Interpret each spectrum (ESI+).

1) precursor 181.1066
89.060 999 C4H9O2+ (loss of C3H8O3)
71.049 694 C4H7O+
57.034 499 C3H5O+
59.049 404 C3H7O+
75.044 365 C3H7O2+
87.044 138 C4H7O2+ (loss of C3H10O3)
131.070 103 C6H11O3+ (loss of CH6O2)
121.101 72
107.070 67 C4H11O3+ (loss of C3H6O2)
93.055 58 C3H9O3+ (loss of C4H8O2)
135.080 55
96.044 47
107.086 45
Result: C7H17O5+; most likely C7H16O5 as [M+H]+. No structure assigned. Class: Glycerolipids. Observed at 0.7 min.
Chance of each structure for C7H16O5 [M+H]+: 3-(2-hydroxy-3-methoxypropoxy)propane-1,2-diol, COCC(O)COCC(O)CO, p=16% | 3-[(2S)-3-hydroxy-2-methoxypropoxy]propane-1,2-diol, COC(CO)COCC(O)CO, p=12% | COCC(CO)OC(CO)CO (in silico), p=5% | 2-(2-hydroxy-3-methoxypropoxy)propane-1,3-diol, COCC(O)COC(CO)CO, p=4% | none of these, p=63%

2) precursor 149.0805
57.034 999 C3H5O+ (loss of C3H8O3)
75.044 640 C3H7O2+ (loss of C3H6O2)
87.044 400 C4H7O2+ (loss of C2H6O2)
131.070 328 C6H11O3+ (loss of H2O)
149.081 318 C6H13O4+ (precursor)
112.028 170
59.049 169 C3H7O+ (loss of C3H6O3)
101.060 117 C5H9O2+ (loss of CH4O2)
83.049 79 C5H7O+ (loss of CH6O3)
121.034 48
84.044 40
Result: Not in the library, but it fragments like Ethylene glycol diglycidyl ether (C(COCC1CO1)OCC1CO1) offset by -26.0157 = -C2H2. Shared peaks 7, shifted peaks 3. Ion C6H13O4+, neutral C6H12O4. The link is tentative. Observed at 0.8 min.

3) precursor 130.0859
84.081 999 C5H10N+ tetrahydropyridinium (piperidine type)
130.086 568 C6H12NO2+ (precursor)
84.044 138 C4H6NO+ (loss of C2H6O)
57.034 63
Result: Putatively Pipecolic acid (C6H11NO2, [M+H]+): O=C(O)C1CCCCN1. Observed at 0.8 min.

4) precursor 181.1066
89.060 999 C4H9O2+ (loss of C3H8O3)
71.049 913 C4H7O+
57.034 625 C3H5O+
59.049 525 C3H7O+
75.044 460 C3H7O2+
140.041 177
87.044 145 C4H7O2+ (loss of C3H10O3)
131.070 95 C6H11O3+ (loss of CH6O2)
107.070 93 C4H11O3+ (loss of C3H6O2)
121.101 92
93.055 78 C3H9O3+ (loss of C4H8O2)
149.046 78
83.049 72 C5H7O+ (loss of C2H10O4)
135.080 58
163.075 55
163.112 55
93.070 54
112.028 51
121.065 51
107.085 42
181.107 42 C7H17O5+ (precursor)
Result: C7H17O5+; most likely C7H16O5 as [M+H]+. No structure assigned. Observed at 0.8 min.
Chance of each structure for C7H16O5 [M+H]+: 3-(2-hydroxy-3-methoxypropoxy)propane-1,2-diol, COCC(O)COCC(O)CO, p=11% | 3-[(2S)-3-hydroxy-2-methoxypropoxy]propane-1,2-diol, COC(CO)COCC(O)CO, p=8% | COCC(CO)OC(CO)CO (in silico), p=3% | none of these, p=78%

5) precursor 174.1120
174.112 999 C8H16NO3+ (precursor)
128.107 507 C7H14NO+ (loss of CH2O2)
156.102 426 C8H14NO2+ (loss of H2O)
128.071 346 C6H10NO2+ (loss of C2H6O)
114.055 189
87.044 113
70.065 111 C4H8N+
138.091 102 C8H12NO+ (loss of 2 H2O)
88.076 84
110.096 73 C7H12N+ (loss of CH2O2 + H2O)
116.071 41 C5H10NO2+ (loss of C3H6O)
86.060 34
100.076 28 C5H10NO+ (loss of C3H6O2)
114.091 27
99.044 26
Result: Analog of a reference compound (CC(C(O)O)N1CCCC1C(=O)O); mass difference -15.9949, -O. 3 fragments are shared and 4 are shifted. Formula C8H15NO3, [M+H]+. Treat the relationship as a lead only. Observed at 0.7 min.

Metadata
Sample origin: Mandrillus sphinx
Instrument: Q Exactive
Study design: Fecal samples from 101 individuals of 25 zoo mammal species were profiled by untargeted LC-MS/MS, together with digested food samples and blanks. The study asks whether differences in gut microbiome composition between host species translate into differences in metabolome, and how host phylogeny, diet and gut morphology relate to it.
Method: LC-MS/MS, Q Exactive, DDA
Material: feces
Extract: 50% methanol
Project: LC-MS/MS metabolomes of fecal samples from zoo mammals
